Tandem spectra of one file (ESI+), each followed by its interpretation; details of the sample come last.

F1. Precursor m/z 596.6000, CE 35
83.086  0.05 | 89.060  0.18
95.085  0.05 = C7H11+ | 109.101  0.06 = C8H13+
133.086  0.10 | 177.112  0.05
254.284  0.06 = C17H36N+ | 256.263  0.05
266.285  0.18 = C18H36N+ | 284.295  0.23 = C18H38NO+
299.062  0.05 | 302.306  0.05 = C18H40NO2+
312.326  0.21 = C20H42NO+ | 402.782  0.04
560.576  0.08 = C38H74NO+ (2 H2O lost) | 578.588  1.00 = C38H76NO2+ (H2O lost)
579.483  0.07 | 596.598  0.18 = C38H78NO3+ precursor
Call: Level 3: C38H77NO3 | [M+H]+ | Cer 38:0;O2 or isomer. Compound class: ceramide. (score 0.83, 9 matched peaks). Elutes at 571 s.

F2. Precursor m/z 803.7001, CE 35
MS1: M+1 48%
125.000  0.07 = C2H6O4P+ | 184.074  1.00 = C5H15NO4P+
803.705  0.06 = C46H96N2O6P+ precursor
Call: C46H96N2O6P+; most likely C46H95N2O6P as [M+H]+. No structure assigned. Class: Sphingolipids. Confidence 1.00. Elutes at 575 s.

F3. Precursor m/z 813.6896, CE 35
87.044  0.10 = C4H7O2+ | 89.060  0.62
95.086  0.04 = C7H11+ | 117.091  0.11 = C6H13O2+
125.000  0.06 = C2H6O4P+ | 133.086  0.56
155.099  0.05 | 177.112  0.35
184.074  1.00 = C5H15NO4P+ | 221.139  0.19
228.132  0.05 | 235.102  0.05
283.176  0.07 | 377.165  0.06
410.979  0.05 | 511.394  0.07
608.565  0.07 | 778.660  0.07
Call: [M+H]+ of SM 42:2;O2, C47H93N2O6P. Confidence 0.94. Elutes at 583 s.

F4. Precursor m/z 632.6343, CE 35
109.101  0.15 = C8H13+ | 129.170  0.16
264.269  1.00 = C18H34N+ | 265.272  0.45
282.280  0.16 = C18H36NO+ | 306.339  0.17
340.952  0.16 | 368.388  0.18 = C24H50NO+
454.925  0.15 | 518.115  0.16
614.624  0.44 = C42H80NO+ (H2O lost) | 632.634  0.32 = C42H82NO2+ precursor
Call: Ion formula C42H82NO2+; adduct and structure open. Confidence 0.92. Elutes at 588 s.

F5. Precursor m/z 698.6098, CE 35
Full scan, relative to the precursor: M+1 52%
81.070  0.07 = C6H9+ | 95.086  0.10 = C7H11+
109.101  0.09 = C8H13+ | 121.101  0.05 = C9H13+
123.117  0.05 = C9H15+ | 133.101  0.05
135.117  0.10 = C10H15+ | 147.117  0.18 = C11H15+
149.133  0.07 = C11H17+ | 161.133  0.15 = C12H17+
175.148  0.09 = C13H19+ | 203.180  0.04 = C15H23+
215.180  0.05 = C16H23+ | 243.211  0.06 = C18H27+
369.353  1.00 = C27H45+
Call: C45H80NO4+; most likely C45H76O4 as [M+NH4]+. No structure assigned. Confidence 0.81. Elutes at 590 s.

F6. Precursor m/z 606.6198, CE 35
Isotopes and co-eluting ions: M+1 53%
266.285  1.00 = C18H36N+ | 284.295  0.11 = C18H38NO+
340.358  0.32 = C22H46NO+ | 588.609  0.39 = C40H78NO+ (H2O lost)
606.619  0.39 = C40H80NO2+ precursor
Call: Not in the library, but it fragments like Cer 40:1;O2 offset by -15.9949 = -O. 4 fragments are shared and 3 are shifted. Likely C40H79NO2, observed as [M+H]+. The formula is firmer than the structure. Elutes at 592 s.

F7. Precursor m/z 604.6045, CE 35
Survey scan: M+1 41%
264.269  0.05 = C18H34N+ | 265.273  0.07
266.285  1.00 = C18H36N+ | 284.295  0.10 = C18H38NO+
340.359  0.29 = C22H46NO+ | 588.609  0.40
Call: Ion formula C40H78NO2+; adduct and structure open. Confidence 0.93. Elutes at 596 s.

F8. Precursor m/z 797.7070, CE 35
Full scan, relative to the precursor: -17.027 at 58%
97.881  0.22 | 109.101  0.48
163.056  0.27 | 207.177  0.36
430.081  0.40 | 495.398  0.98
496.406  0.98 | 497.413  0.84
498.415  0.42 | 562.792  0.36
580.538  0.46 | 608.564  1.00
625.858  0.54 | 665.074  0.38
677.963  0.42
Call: Unassigned. Elutes at 599 s.

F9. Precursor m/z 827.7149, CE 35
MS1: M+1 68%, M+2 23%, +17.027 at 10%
93.070  0.06 = C7H9+ | 95.086  0.10 = C7H11+
107.086  0.05 = C8H11+ | 109.101  0.06 = C8H13+
135.117  0.05 = C10H15+ | 243.211  0.06 = C18H27+
261.222  0.14 = C18H29O+ | 285.243  0.06 = C17H33O3+
313.275  0.06 = C19H37O3+ | 317.248  0.05 = C21H33O2+
497.438  0.05 | 545.459  0.06 = C35H61O4+
549.489  0.14 = C35H65O4+ | 571.474  0.24 = C37H63O4+
573.490  0.06 = C37H65O4+ | 599.506  0.25 = C39H67O4+
809.703  0.09 = C53H93O5+ (H2O lost) | 827.715  1.00 = C53H95O6+ precursor
Call: C53H95O6+; most likely C53H94O6 as [M+H]+. No structure assigned. Class: Glycerolipids. Confidence 0.96. Elutes at 603 s.

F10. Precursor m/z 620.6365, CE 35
89.060  0.12 | 133.086  0.11
227.201  0.06 = C14H27O2+ | 233.190  0.05 = C16H25O+
239.150  0.05 | 264.270  0.04
265.273  0.07 | 266.285  1.00 = C18H36N+
277.216  0.08 | 280.300  0.14 = C19H38N+
284.295  0.11 = C18H38NO+ | 340.358  0.05 = C22H46NO+
354.374  0.38 = C23H48NO+ | 602.624  0.50 = C41H80NO+ (H2O lost)
603.414  0.06 | 620.634  0.43 = C41H82NO2+ precursor
Call: Ion formula C41H82NO2+; adduct and structure open. Class: Sphingolipids. Confidence 0.98. Elutes at 610 s.

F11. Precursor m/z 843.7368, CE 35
125.000  0.07 = C2H6O4P+ | 184.074  1.00 = C5H15NO4P+
277.217  0.07 = C18H29O2+ | 549.490  0.08
561.453  0.05 | 587.469  0.08
589.485  0.06 | 615.502  0.05
843.725  0.05 = C49H100N2O6P+ precursor
Call: [M+H]+ of SM 44:1;O2, C49H99N2O6P. Confidence 0.97. Elutes at 612 s.

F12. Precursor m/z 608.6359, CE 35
89.060  0.13 | 133.086  0.05
167.084  0.05 | 268.300  1.00 = C18H38N+
273.055  0.05 | 286.311  0.12 = C18H40NO+
310.945  0.04 | 340.358  0.24 = C22H46NO+
576.365  0.05 | 590.624  0.37 = C40H80NO+ (H2O lost)
608.635  0.45 = C40H82NO2+ precursor
Call: C40H82NO2+; most likely C40H81NO2 as [M+H]+. No structure assigned. Class: Fatty Acyls. Confidence 0.98. Elutes at 625 s.
Structure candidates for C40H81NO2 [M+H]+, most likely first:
- N-[(2S,3R)-3-hydroxyoctadecan-2-yl]docosanamide, CCCCCCCCCCCCCCCCCCCCCC(=O)NC(C)C(O)CCCCCCCCCCCCCCC, p=30%
- CCCCCCCCCCCCCCCCCCCCCC(=O)NC(CO)CCCCCCCCCCCCCCCC (in silico), p=5%
- none of these, p=65%

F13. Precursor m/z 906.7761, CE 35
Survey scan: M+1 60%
93.070  0.11 | 95.085  0.16
107.085  0.08 = C8H11+ | 109.101  0.10 = C8H13+
121.101  0.10 = C9H13+ | 135.117  0.10 = C10H15+
149.132  0.10 = C11H17+ | 243.211  0.10 = C18H27+
261.221  0.25 = C18H29O+ | 277.216  0.34 = C18H29O2+
313.274  0.11 = C19H37O3+ | 573.488  0.27 = C37H65O4+
575.504  0.14 | 577.520  1.00 = C37H69O4+
589.484  0.44 = C37H65O5+ | 599.504  0.33
615.499  0.56 | 855.746  0.12
Call: C55H100O8, [M+NH4]+: TG 52:3;O2 or an isomer (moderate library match). Only the total of carbons and double bonds is known. Belongs to triacylglycerol. Elutes at 626 s.

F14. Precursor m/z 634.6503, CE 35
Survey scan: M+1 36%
264.269  0.05 = C18H34N+ | 265.273  0.09
266.285  1.00 = C18H36N+ | 268.300  0.05 = C18H38N+
284.295  0.10 = C18H38NO+ | 368.390  0.30 = C24H50NO+
616.640  0.44 = C42H82NO+ (H2O lost) | 634.651  0.46 = C42H84NO2+ precursor
Call: Ion formula C42H84NO2+; adduct and structure open. Confidence 1.00. Elutes at 627 s.
Structure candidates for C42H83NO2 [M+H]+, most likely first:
- N-[(E,2S,3R)-3-hydroxyoctadec-4-en-2-yl]tetracosanamide, CCCCCCCCCCCCCC=CC(O)C(C)NC(=O)CCCCCCCCCCCCCCCCCCCCCCC, p=30%
- none of these, p=70%

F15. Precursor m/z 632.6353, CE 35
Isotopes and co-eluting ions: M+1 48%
252.269  0.09 = C17H34N+ | 264.269  1.00 = C18H34N+
282.280  0.12 = C18H36NO+ | 614.625  0.05 = C42H80NO+ (H2O lost)
632.635  0.21 = C42H82NO2+ precursor
Call: Ion formula C42H82NO2+; adduct and structure open. Class: Sphingolipids. Confidence 1.00. Elutes at 628 s.

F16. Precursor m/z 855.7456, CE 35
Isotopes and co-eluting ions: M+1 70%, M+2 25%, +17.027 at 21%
95.085  0.10 = C7H11+ | 97.101  0.03 = C7H13+
109.101  0.05 = C8H13+ | 119.085  0.03 = C9H11+
121.101  0.05 = C9H13+ | 135.117  0.03 = C10H15+
145.101  0.03 = C11H13+ | 243.211  0.03 = C18H27+
261.221  0.12 = C18H29O+ | 313.274  0.08 = C19H37O3+
317.248  0.03 = C21H33O2+ | 525.467  0.09 = C36H61O2+
543.478  0.07 = C36H63O3+ | 573.489  0.11 = C37H65O4+
577.520  0.16 = C37H69O4+ | 599.504  0.52 = C39H67O4+
837.735  0.08 = C55H97O5+ (H2O lost) | 855.745  1.00 = C55H99O6+ precursor
Call: C55H99O6+; most likely C55H98O6 as [M+H]+. No structure assigned. Class: Glycerolipids. Confidence 0.97. Elutes at 632 s.

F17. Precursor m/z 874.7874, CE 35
95.086  0.29 = C7H11+ | 109.101  0.23 = C8H13+
121.101  0.26 = C9H13+ | 135.117  0.22 = C10H15+
261.222  0.24 = C18H29O+ | 414.230  0.21
542.538  0.22 | 561.527  0.25 = C37H69O3+
575.502  0.64 = C37H67O4+ | 577.519  0.49 = C37H69O4+
578.523  0.49 | 579.527  0.39
580.530  0.20 = C36H70NO4+ | 600.507  0.29
601.519  1.00 = C39H69O4+ | 616.497  0.20
839.742  0.22 | 857.754  0.48
Call: Ion formula C55H104NO6+; adduct and structure open. Class: Glycerolipids. Confidence 1.00. Elutes at 642 s.

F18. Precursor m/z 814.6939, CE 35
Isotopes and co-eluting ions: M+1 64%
89.060  0.06 | 93.070  0.09 = C7H9+
95.085  0.17 = C7H11+ | 107.085  0.06 = C8H11+
109.101  0.08 = C8H13+ | 121.101  0.10 = C9H13+
133.086  0.05 | 135.117  0.05 = C10H15+
261.222  0.11 = C18H29O+ | 263.237  0.11 = C18H31O+
515.411  0.10 = C33H55O4+ | 517.426  1.00 = C33H57O4+
519.442  0.65 = C33H59O4+ | 543.441  0.09 = C35H59O4+
571.472  0.07 = C37H63O4+ | 597.488  0.51 = C39H65O4+
599.504  0.38 = C39H67O4+ | 797.666  0.09 = C51H89O6+ (NH3 lost)
Call: Level 3: TG 48:5 | C51H88O6 | [M+NH4]+. Only the total of carbons and double bonds is known. Elutes at 643 s.

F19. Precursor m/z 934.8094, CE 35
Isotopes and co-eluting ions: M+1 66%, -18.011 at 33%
95.085  0.32 = C7H11+ | 97.101  0.10 = C7H13+
107.085  0.12 = C8H11+ | 109.101  0.15 = C8H13+
121.101  0.18 = C9H13+ | 135.117  0.14 = C10H15+
149.133  0.12 = C11H17+ | 261.222  0.23 = C18H29O+
265.253  0.11 = C18H33O+ | 277.217  0.30 = C18H29O2+
339.290  0.19 = C21H39O3+ | 599.504  0.28
601.521  1.00 = C39H69O4+ | 603.536  0.98 = C39H71O4+
605.551  0.77 = C39H73O4+ | 615.499  0.40
617.515  0.71 = C39H69O5+ | 883.776  0.26
Call: C57H108NO8+; most likely C57H104O8 as [M+NH4]+. No structure assigned. Class: Glycerolipids. Confidence 0.93. Elutes at 650 s.

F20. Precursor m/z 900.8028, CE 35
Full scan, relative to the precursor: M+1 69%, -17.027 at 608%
93.070  0.13 = C7H9+ | 95.085  0.24 = C7H11+
97.101  0.12 = C7H13+ | 109.101  0.15 = C8H13+
121.101  0.18 = C9H13+ | 135.117  0.12 = C10H15+
237.146  0.12 | 243.211  0.13 = C18H27+
261.221  0.40 = C18H29O+ | 599.503  0.79 = C39H67O4+
601.519  1.00 = C39H69O4+ | 603.535  0.41 = C39H71O4+
605.550  0.57 = C39H73O4+ | 617.515  0.13 = C39H69O5+
618.472  0.17 = C37H64NO6+ | 618.519  0.25
865.758  0.23 | 883.773  0.56 = C57H103O6+ (NH3 lost)
Call: Lipid: TG 54:4 (C57H102O6, [M+NH4]+). Only the total of carbons and double bonds is known. Elutes at 658 s.

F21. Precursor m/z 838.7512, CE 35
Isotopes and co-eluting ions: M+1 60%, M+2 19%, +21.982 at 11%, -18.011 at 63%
95.085  0.15 = C7H11+ | 109.101  0.12 = C8H13+
263.237  0.05 = C18H31O+ | 285.243  0.06 = C17H33O3+
313.274  0.09 = C19H37O3+ | 423.348  0.08 = C26H47O4+
439.343  0.08 = C26H47O5+ | 451.379  0.08 = C28H51O4+
467.374  0.09 = C28H51O5+ | 523.473  1.00 = C33H63O4+
547.473  0.45 | 551.504  0.17 = C35H67O4+
565.483  0.59 = C35H65O5+ | 575.504  0.26
593.514  0.23 = C37H69O5+ | 821.724  0.05 = C51H97O7+ (NH3 lost)
Call: Ion formula C51H100NO7+; adduct and structure open. Class: Glycerolipids. Confidence 0.95. Elutes at 660 s.

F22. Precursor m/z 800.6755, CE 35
87.044  0.05 = C4H7O2+ | 89.060  0.10
95.086  0.06 = C7H11+ | 119.086  0.05 = C9H11+
133.086  0.14 | 161.133  0.55 = C12H17+
177.112  0.07 | 262.253  0.06 = C18H32N+
264.269  0.25 = C18H34N+ | 265.253  0.05 = C18H33O+
369.355  0.04 | 500.486  0.05
501.395  0.25 = C32H53O4+ | 502.499  0.07 = C34H64NO+
527.411  0.44 = C34H55O4+ | 577.520  1.00 = C37H69O4+
782.739  0.09
Call: Ion formula C50H90NO6+; adduct and structure open. Class: Glycerolipids. Confidence 0.97. Elutes at 660 s.

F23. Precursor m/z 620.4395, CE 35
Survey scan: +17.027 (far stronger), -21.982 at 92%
76.884  0.19 | 89.060  0.86 = C4H9O2+
121.065  0.33 = C8H9O+ | 132.842  0.18
133.086  0.27 | 165.091  0.33 = C10H13O2+
227.201  0.28 = C14H27O2+ | 230.908  0.19
233.190  0.47 = C16H25O+ | 277.216  0.60 = C18H29O2+
603.410  0.36 = C32H59O10+ (NH3 lost) | 620.440  1.00 = C32H62NO10+ precursor
Call: C32H62NO10+; most likely C32H58O10 as [M+NH4]+. No structure assigned. Confidence 0.94. Elutes at 661 s.
Structure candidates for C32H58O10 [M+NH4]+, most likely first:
- Igepal CA, CC(C)(C)CC(C)(C)c1ccc(OCCOCCOCCOCCOCCOCCOCCOCCOCCO)cc1, p=29%
- CCCCCCCCc1ccc(OCCOCCOCCOCCOCCOCCOCCOCCOCCO)cc1, p=17%
- CCCCCCCCc1ccccc1OCCOCCOCCOCCOCCOCCOCCOCCOCCO, p=3%
- none of these, p=51%

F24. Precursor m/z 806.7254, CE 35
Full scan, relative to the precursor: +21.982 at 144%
88.076  0.09 | 95.086  0.09 = C7H11+
109.101  0.26 = C8H13+ | 110.148  0.05
115.106  0.06 | 145.958  0.06
147.090  0.07 | 161.013  0.07
292.776  0.09 | 435.146  0.09
467.375  0.68 = C28H51O5+ | 493.390  0.93 = C30H53O5+
497.948  0.08 | 509.420  0.09 = C31H57O5+
577.520  1.00 = C37H69O4+ | 723.347  0.09
Call: C50H96NO6+; most likely C50H92O6 as [M+NH4]+. No structure assigned. Class: Glycerolipids. Confidence 0.93. Elutes at 661 s.

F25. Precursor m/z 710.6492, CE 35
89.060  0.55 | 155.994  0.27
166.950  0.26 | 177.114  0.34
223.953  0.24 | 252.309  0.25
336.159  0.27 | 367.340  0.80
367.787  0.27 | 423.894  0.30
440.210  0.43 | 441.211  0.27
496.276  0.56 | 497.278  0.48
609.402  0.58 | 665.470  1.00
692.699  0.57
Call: Unknown. Elutes at 672 s.

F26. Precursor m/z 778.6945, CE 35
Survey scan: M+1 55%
89.060  0.13 | 95.085  0.32 = C7H11+
109.101  0.22 = C8H13+ | 121.101  0.15 = C9H13+
123.117  0.12 = C9H15+ | 479.411  0.78 = C30H55O4+
481.427  1.00 = C30H57O4+ | 493.426  0.32 = C31H57O4+
505.427  0.30 = C32H57O4+ | 507.442  0.67 = C32H59O4+
519.442  0.79 = C33H59O4+ | 533.457  0.40 = C34H61O4+
535.473  0.30 = C34H63O4+ | 547.473  0.28 = C35H63O4+
561.488  0.80 = C36H65O4+ | 575.505  0.36 = C37H67O4+
589.520  0.13 = C38H69O4+ | 603.535  0.20 = C39H71O4+
Call: Level 3: TG 45:2 | C48H88O6 | [M+NH4]+. Sum composition; the individual chains are not resolved. Elutes at 674 s.

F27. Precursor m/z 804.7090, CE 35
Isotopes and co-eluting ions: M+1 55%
95.085  0.20 = C7H11+ | 109.101  0.09 = C8H13+
121.101  0.11 = C9H13+ | 123.117  0.07 = C9H15+
135.117  0.07 = C10H15+ | 505.427  0.37 = C32H57O4+
507.442  1.00 = C32H59O4+ | 519.442  0.28 = C33H59O4+
531.442  0.16 = C34H59O4+ | 533.458  0.23 = C34H61O4+
545.458  0.34 = C35H61O4+ | 547.473  0.12 = C35H63O4+
559.474  0.11 = C36H63O4+ | 561.489  0.30 = C36H65O4+
573.488  0.14 = C37H65O4+ | 575.505  0.10 = C37H67O4+
587.505  0.27 = C38H67O4+ | 601.520  0.17 = C39H69O4+
Call: Level 3: TG 47:3 | C50H90O6 | [M+NH4]+. Only the total of carbons and double bonds is known. Elutes at 678 s.

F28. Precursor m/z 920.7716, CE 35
95.085  0.18 = C7H11+ | 119.086  0.09 = C9H11+
121.101  0.08 = C9H13+ | 203.180  0.13 = C15H23+
261.221  0.10 = C18H29O+ | 263.237  0.11 = C18H31O+
269.227  0.09 = C20H29+ | 337.274  0.17 = C21H37O3+
599.505  1.00 = C39H67O4+ | 601.521  0.17 = C39H69O4+
602.526  0.10 | 603.530  0.14
604.539  0.14 | 605.546  0.27
619.527  0.10 | 620.535  0.12
621.538  0.12 | 623.505  0.46 = C41H67O4+
Call: C59H102NO6+; most likely C59H98O6 as [M+NH4]+. No structure assigned. Class: Glycerolipids. Confidence 0.99. Elutes at 689 s.

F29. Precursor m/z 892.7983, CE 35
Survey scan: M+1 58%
95.086  0.16 = C7H11+ | 97.101  0.06 = C7H13+
109.101  0.11 = C8H13+ | 121.102  0.06 = C9H13+
135.117  0.04 = C10H15+ | 263.237  0.06 = C18H31O+
313.275  0.08 = C19H37O3+ | 339.291  0.06 = C21H39O3+
451.379  0.09 = C28H51O4+ | 467.375  0.08 = C28H51O5+
477.395  0.08 = C30H53O4+ | 493.391  0.11
575.504  0.28 = C37H67O4+ | 577.520  1.00 = C37H69O4+
593.515  0.25 = C37H69O5+ | 601.520  0.37
619.531  0.43 = C39H71O5+ | 824.681  0.05
Call: Ion formula C55H106NO7+; adduct and structure open. Class: Glycerolipids. Confidence 0.97. Elutes at 692 s.

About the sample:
Organism: Homo sapiens
Acquired on: Obitrap ID-X Tribrid
Sample: decomposition stage: Fresh; time: 2-10 days (fresh, pre-placement); method: reversed-phase C18, positive ESI, lipidomics; clinical group: deceased body donor; material: tibial bone
Title: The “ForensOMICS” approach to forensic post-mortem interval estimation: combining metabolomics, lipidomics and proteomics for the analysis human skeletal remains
